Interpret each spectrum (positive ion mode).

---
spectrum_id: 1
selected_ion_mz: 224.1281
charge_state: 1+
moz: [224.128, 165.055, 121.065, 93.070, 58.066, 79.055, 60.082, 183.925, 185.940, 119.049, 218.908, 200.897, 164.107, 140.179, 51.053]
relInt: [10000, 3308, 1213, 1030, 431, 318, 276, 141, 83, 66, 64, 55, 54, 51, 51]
label: ["C12H18NO3+ (precursor)", "C9H9O3+ (C3H9N lost)", "C8H9O+", "C7H9+", "C3H8N+", "C6H7+", "C3H10N+", null, null, null, null, null, null, null, null]
Interpretation: Composition C12H18NO3+; not identified further. (p = 1.00). Retention 2.4 min.

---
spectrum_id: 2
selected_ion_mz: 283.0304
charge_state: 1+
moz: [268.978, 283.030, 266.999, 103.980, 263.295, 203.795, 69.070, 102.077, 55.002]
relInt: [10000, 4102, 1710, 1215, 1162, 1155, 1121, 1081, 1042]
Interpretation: No annotation. Retention 1.3 min.

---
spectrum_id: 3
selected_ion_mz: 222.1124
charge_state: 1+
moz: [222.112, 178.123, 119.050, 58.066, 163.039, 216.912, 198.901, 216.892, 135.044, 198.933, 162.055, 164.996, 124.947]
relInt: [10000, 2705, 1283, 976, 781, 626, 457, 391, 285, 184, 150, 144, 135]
label: ["C12H16NO3+ (precursor)", "C11H16NO+ (CO2 lost)", "C8H7O+", "C3H8N+", "C9H7O3+ (C3H9N lost)", null, null, null, "C8H7O2+ (C4H9NO lost)", null, "C9H8NO2+ (C3H8O lost)", null, null]
Interpretation: Composition C12H16NO3+; not identified further. (p = 1.00). Retention 1.4 min.

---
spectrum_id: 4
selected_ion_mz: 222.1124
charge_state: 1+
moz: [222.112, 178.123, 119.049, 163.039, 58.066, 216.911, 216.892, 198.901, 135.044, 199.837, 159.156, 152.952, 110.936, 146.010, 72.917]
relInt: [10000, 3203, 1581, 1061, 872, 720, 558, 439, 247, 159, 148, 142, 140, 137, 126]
label: ["C12H16NO3+ (precursor)", "C11H16NO+ (CO2 lost)", "C8H7O+", "C9H7O3+ (C3H9N lost)", "C3H8N+", null, null, null, "C8H7O2+ (C4H9NO lost)", null, null, null, null, null, null]
Interpretation: Composition C12H16NO3+; not identified further. (p = 1.00). Retention 1.8 min.

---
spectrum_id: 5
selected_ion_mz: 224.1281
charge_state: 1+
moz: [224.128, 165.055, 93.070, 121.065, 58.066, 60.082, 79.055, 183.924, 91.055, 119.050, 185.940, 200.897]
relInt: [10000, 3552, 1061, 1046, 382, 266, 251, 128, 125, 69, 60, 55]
label: ["C12H18NO3+ (precursor)", "C9H9O3+ (C3H9N lost)", "C7H9+", "C8H9O+", "C3H8N+", "C3H10N+", "C6H7+", null, null, null, null, null]
Interpretation: Composition C12H18NO3+; not identified further. (p = 1.00). Retention 1.8 min.
Possible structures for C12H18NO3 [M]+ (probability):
  tyrosine betaine, C[N+](C)(C)C(Cc1ccc(O)cc1)C(=O)O 0.10
  C[N+](C)(C)CC(OC(=O)O)c1ccccc1 (in silico) 0.05
  none of these 0.85

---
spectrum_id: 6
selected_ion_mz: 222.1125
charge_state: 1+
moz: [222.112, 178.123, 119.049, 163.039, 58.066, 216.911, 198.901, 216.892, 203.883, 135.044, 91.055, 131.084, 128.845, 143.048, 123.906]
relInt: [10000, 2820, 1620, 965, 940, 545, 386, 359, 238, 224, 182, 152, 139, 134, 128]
label: ["C12H16NO3+ (precursor)", "C11H16NO+ (CO2 lost)", "C8H7O+", "C9H7O3+ (C3H9N lost)", "C3H8N+", null, null, null, null, "C8H7O2+ (C4H9NO lost)", "C7H7+", null, null, null, null]
Interpretation: Composition C12H16NO3+; not identified further. (p = 1.00). Retention 2.3 min.

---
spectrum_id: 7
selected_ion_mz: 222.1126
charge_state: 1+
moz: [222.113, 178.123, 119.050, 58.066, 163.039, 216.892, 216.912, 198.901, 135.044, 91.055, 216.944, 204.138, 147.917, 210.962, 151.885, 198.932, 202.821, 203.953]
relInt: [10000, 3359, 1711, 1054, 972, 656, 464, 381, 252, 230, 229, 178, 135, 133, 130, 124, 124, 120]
label: ["C12H16NO3+ (precursor)", "C11H16NO+ (CO2 lost)", "C8H7O+", "C3H8N+", "C9H7O3+ (C3H9N lost)", null, null, null, "C8H7O2+ (C4H9NO lost)", "C7H7+", null, null, null, null, null, null, null, null]
Interpretation: Composition C12H16NO3+; not identified further. (p = 1.00). Retention 2.4 min.

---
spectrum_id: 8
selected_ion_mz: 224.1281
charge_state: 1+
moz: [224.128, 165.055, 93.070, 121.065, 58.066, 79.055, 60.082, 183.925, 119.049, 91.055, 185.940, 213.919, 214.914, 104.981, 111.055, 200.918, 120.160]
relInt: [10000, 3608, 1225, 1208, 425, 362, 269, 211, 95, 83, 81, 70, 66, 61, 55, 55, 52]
label: ["C12H18NO3+ (precursor)", "C9H9O3+ (C3H9N lost)", "C7H9+", "C8H9O+", "C3H8N+", "C6H7+", "C3H10N+", null, null, null, null, null, null, null, null, null, null]
Interpretation: Composition C12H18NO3+; not identified further. (p = 1.00). Retention 2.5 min.
Possible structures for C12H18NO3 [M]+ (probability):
  tyrosine betaine, C[N+](C)(C)C(Cc1ccc(O)cc1)C(=O)O 0.10
  C[N+](C)(C)CC(OC(=O)O)c1ccccc1 (in silico) 0.05
  none of these 0.85

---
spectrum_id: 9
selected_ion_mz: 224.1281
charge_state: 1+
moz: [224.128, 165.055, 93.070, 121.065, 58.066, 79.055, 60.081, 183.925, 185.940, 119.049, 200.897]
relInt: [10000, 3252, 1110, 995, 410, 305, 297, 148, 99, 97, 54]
label: ["C12H18NO3+ (precursor)", "C9H9O3+ (C3H9N lost)", "C7H9+", "C8H9O+", "C3H8N+", "C6H7+", "C3H10N+", null, null, null, null]
Interpretation: Composition C12H18NO3+; not identified further. (p = 1.00). Retention 1.4 min.

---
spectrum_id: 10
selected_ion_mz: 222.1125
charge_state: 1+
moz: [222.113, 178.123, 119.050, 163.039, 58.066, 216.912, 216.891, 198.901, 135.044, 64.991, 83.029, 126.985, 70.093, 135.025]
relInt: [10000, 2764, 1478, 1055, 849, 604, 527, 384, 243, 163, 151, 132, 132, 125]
label: ["C12H16NO3+ (precursor)", "C11H16NO+ (CO2 lost)", "C8H7O+", "C9H7O3+ (C3H9N lost)", "C3H8N+", null, null, null, "C8H7O2+ (C4H9NO lost)", null, null, null, null, null]
Interpretation: Composition C12H16NO3+; not identified further. (p = 1.00). Retention 2.2 min.

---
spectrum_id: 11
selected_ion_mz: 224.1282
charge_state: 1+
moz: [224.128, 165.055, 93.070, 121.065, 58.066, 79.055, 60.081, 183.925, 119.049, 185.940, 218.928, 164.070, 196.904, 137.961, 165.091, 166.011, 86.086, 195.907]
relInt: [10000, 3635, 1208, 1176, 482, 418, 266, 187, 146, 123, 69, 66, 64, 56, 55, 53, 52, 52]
label: ["C12H18NO3+ (precursor)", "C9H9O3+ (C3H9N lost)", "C7H9+", "C8H9O+", "C3H8N+", "C6H7+", "C3H10N+", null, "C8H7O+", null, null, null, null, null, null, null, null, null]
Interpretation: Composition C12H18NO3+; not identified further. (p = 1.00). Retention 2.3 min.

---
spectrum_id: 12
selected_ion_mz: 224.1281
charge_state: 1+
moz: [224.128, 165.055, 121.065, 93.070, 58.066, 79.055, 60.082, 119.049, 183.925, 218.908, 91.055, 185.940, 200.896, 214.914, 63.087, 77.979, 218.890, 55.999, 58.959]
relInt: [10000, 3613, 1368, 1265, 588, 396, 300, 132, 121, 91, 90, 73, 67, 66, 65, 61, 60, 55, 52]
label: ["C12H18NO3+ (precursor)", "C9H9O3+ (C3H9N lost)", "C8H9O+", "C7H9+", "C3H8N+", "C6H7+", "C3H10N+", null, null, null, null, null, null, null, null, null, null, null, null]
Interpretation: Composition C12H18NO3+; not identified further. (p = 1.00). Retention 2.2 min.
Possible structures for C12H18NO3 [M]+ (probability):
  tyrosine betaine, C[N+](C)(C)C(Cc1ccc(O)cc1)C(=O)O 0.10
  C[N+](C)(C)CC(OC(=O)O)c1ccccc1 (in silico) 0.05
  none of these 0.85

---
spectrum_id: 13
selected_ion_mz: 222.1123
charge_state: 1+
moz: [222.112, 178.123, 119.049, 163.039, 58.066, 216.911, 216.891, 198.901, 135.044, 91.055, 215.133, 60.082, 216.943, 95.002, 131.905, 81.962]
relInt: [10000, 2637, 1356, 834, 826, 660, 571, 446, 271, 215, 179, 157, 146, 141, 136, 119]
label: ["C12H16NO3+ (precursor)", "C11H16NO+ (CO2 lost)", "C8H7O+", "C9H7O3+ (C3H9N lost)", "C3H8N+", null, null, null, "C8H7O2+ (C4H9NO lost)", "C7H7+", null, "C3H10N+", null, null, null, null]
Interpretation: Composition C12H16NO3+; not identified further. (p = 1.00). Retention 1.6 min.

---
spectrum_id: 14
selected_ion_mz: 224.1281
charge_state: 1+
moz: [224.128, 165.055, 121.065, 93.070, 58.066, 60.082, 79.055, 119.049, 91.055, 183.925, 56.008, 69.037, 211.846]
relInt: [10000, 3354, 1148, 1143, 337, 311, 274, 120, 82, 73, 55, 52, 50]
label: ["C12H18NO3+ (precursor)", "C9H9O3+ (C3H9N lost)", "C8H9O+", "C7H9+", "C3H8N+", "C3H10N+", "C6H7+", null, null, null, null, null, null]
Interpretation: Composition C12H18NO3+; not identified further. (p = 1.00). Retention 1.9 min.
Possible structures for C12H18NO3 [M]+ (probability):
  tyrosine betaine, C[N+](C)(C)C(Cc1ccc(O)cc1)C(=O)O 0.10
  C[N+](C)(C)CC(OC(=O)O)c1ccccc1 (in silico) 0.05
  none of these 0.85

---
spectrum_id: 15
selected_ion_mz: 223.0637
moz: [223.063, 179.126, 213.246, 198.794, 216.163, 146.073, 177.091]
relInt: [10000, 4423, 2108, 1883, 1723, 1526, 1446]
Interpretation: No confident match or formula. Retention 2.5 min.

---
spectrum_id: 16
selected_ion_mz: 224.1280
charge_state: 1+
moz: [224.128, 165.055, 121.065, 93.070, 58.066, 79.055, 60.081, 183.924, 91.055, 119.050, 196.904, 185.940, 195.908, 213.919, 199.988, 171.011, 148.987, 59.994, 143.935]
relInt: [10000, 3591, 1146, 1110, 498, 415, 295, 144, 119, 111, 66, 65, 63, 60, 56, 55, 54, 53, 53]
label: ["C12H18NO3+ (precursor)", "C9H9O3+ (C3H9N lost)", "C8H9O+", "C7H9+", "C3H8N+", "C6H7+", "C3H10N+", null, null, null, null, null, null, null, null, null, null, null, null]
Interpretation: Composition C12H18NO3+; not identified further. (p = 1.00). Retention 2.0 min.
Possible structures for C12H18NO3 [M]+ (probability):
  tyrosine betaine, C[N+](C)(C)C(Cc1ccc(O)cc1)C(=O)O 0.10
  C[N+](C)(C)CC(OC(=O)O)c1ccccc1 (in silico) 0.05
  none of these 0.85

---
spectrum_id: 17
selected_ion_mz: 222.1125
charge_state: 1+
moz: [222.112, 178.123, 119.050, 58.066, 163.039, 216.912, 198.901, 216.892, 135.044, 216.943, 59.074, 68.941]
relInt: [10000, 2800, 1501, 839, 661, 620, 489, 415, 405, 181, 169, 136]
label: ["C12H16NO3+ (precursor)", "C11H16NO+ (CO2 lost)", "C8H7O+", "C3H8N+", "C9H7O3+ (C3H9N lost)", null, null, null, "C8H7O2+ (C4H9NO lost)", null, null, null]
Interpretation: Composition C12H16NO3+; not identified further. (p = 1.00). Retention 2.0 min.

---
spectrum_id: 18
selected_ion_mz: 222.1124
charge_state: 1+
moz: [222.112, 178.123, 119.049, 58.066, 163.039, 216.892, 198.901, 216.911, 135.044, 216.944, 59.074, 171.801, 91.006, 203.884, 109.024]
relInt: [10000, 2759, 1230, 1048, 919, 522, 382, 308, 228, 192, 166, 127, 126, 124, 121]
label: ["C12H16NO3+ (precursor)", "C11H16NO+ (CO2 lost)", "C8H7O+", "C3H8N+", "C9H7O3+ (C3H9N lost)", null, null, null, "C8H7O2+ (C4H9NO lost)", null, null, null, null, null, null]
Interpretation: Composition C12H16NO3+; not identified further. (p = 1.00). Retention 2.0 min.

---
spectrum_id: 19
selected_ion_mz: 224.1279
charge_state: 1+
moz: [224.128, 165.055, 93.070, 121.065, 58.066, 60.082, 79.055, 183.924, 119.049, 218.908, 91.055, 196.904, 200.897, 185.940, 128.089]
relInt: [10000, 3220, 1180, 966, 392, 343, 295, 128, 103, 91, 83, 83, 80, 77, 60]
label: ["C12H18NO3+ (precursor)", "C9H9O3+ (C3H9N lost)", "C7H9+", "C8H9O+", "C3H8N+", "C3H10N+", "C6H7+", null, null, null, null, null, null, null, null]
Interpretation: Composition C12H18NO3+; not identified further. (p = 1.00). Retention 1.6 min.
Possible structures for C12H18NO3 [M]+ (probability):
  tyrosine betaine, C[N+](C)(C)C(Cc1ccc(O)cc1)C(=O)O 0.10
  C[N+](C)(C)CC(OC(=O)O)c1ccccc1 (in silico) 0.05
  none of these 0.85

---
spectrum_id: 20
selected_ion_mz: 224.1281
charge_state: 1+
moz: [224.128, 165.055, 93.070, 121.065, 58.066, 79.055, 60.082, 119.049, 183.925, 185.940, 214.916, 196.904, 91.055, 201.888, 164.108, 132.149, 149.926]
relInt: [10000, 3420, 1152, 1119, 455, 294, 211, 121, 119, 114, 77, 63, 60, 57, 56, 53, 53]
label: ["C12H18NO3+ (precursor)", "C9H9O3+ (C3H9N lost)", "C7H9+", "C8H9O+", "C3H8N+", "C6H7+", "C3H10N+", null, null, null, null, null, null, null, null, null, null]
Interpretation: Composition C12H18NO3+; not identified further. (p = 1.00). Retention 2.1 min.
Possible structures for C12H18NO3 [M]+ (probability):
  tyrosine betaine, C[N+](C)(C)C(Cc1ccc(O)cc1)C(=O)O 0.10
  C[N+](C)(C)CC(OC(=O)O)c1ccccc1 (in silico) 0.05
  none of these 0.85

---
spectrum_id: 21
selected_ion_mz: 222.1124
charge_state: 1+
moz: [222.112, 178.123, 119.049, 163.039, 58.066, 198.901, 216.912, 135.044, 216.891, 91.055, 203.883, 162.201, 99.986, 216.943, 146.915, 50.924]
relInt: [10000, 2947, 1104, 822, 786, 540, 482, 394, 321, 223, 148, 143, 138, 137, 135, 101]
label: ["C12H16NO3+ (precursor)", "C11H16NO+ (CO2 lost)", "C8H7O+", "C9H7O3+ (C3H9N lost)", "C3H8N+", null, null, "C8H7O2+ (C4H9NO lost)", null, "C7H7+", null, null, null, null, null, null]
Interpretation: Composition C12H16NO3+; not identified further. (p = 1.00). Retention 1.7 min.

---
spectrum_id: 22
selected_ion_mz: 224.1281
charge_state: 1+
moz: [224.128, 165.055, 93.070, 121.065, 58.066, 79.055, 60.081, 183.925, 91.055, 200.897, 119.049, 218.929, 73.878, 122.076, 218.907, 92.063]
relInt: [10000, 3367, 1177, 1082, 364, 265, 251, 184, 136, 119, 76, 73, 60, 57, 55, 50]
label: ["C12H18NO3+ (precursor)", "C9H9O3+ (C3H9N lost)", "C7H9+", "C8H9O+", "C3H8N+", "C6H7+", "C3H10N+", null, "C7H7+", null, null, null, null, null, null, null]
Interpretation: Composition C12H18NO3+; not identified further. (p = 1.00). Retention 1.5 min.
Possible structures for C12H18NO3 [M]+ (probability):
  tyrosine betaine, C[N+](C)(C)C(Cc1ccc(O)cc1)C(=O)O 0.10
  C[N+](C)(C)CC(OC(=O)O)c1ccccc1 (in silico) 0.05
  none of these 0.85

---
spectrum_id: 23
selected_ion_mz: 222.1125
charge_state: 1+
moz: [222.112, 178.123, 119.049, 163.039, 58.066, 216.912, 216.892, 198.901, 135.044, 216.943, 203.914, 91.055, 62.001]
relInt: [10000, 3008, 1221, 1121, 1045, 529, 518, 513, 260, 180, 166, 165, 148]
label: ["C12H16NO3+ (precursor)", "C11H16NO+ (CO2 lost)", "C8H7O+", "C9H7O3+ (C3H9N lost)", "C3H8N+", null, null, null, "C8H7O2+ (C4H9NO lost)", null, null, "C7H7+", null]
Interpretation: Composition C12H16NO3+; not identified further. (p = 1.00). Retention 1.5 min.

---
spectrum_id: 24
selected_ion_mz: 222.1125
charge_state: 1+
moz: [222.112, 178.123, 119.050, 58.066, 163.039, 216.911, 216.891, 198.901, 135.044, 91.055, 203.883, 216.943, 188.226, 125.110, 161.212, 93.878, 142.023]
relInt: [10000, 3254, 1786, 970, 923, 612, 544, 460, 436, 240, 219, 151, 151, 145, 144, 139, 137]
label: ["C12H16NO3+ (precursor)", "C11H16NO+ (CO2 lost)", "C8H7O+", "C3H8N+", "C9H7O3+ (C3H9N lost)", null, null, null, "C8H7O2+ (C4H9NO lost)", "C7H7+", null, null, null, null, null, null, null]
Interpretation: Composition C12H16NO3+; not identified further. (p = 1.00). Retention 2.5 min.

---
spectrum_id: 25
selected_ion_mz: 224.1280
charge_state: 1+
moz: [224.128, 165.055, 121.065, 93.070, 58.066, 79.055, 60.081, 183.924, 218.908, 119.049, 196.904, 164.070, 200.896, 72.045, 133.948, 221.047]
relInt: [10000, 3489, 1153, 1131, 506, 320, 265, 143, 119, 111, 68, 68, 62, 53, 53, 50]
label: ["C12H18NO3+ (precursor)", "C9H9O3+ (C3H9N lost)", "C8H9O+", "C7H9+", "C3H8N+", "C6H7+", "C3H10N+", null, null, null, null, null, null, null, null, null]
Interpretation: Composition C12H18NO3+; not identified further. (p = 1.00). Retention 1.7 min.

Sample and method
Instrument: Orbitrap QExactive HF
Run type: blank
Project: DOM Interlab-LCMS 2021 - lab15
Keywords: DOM, Interlab Study
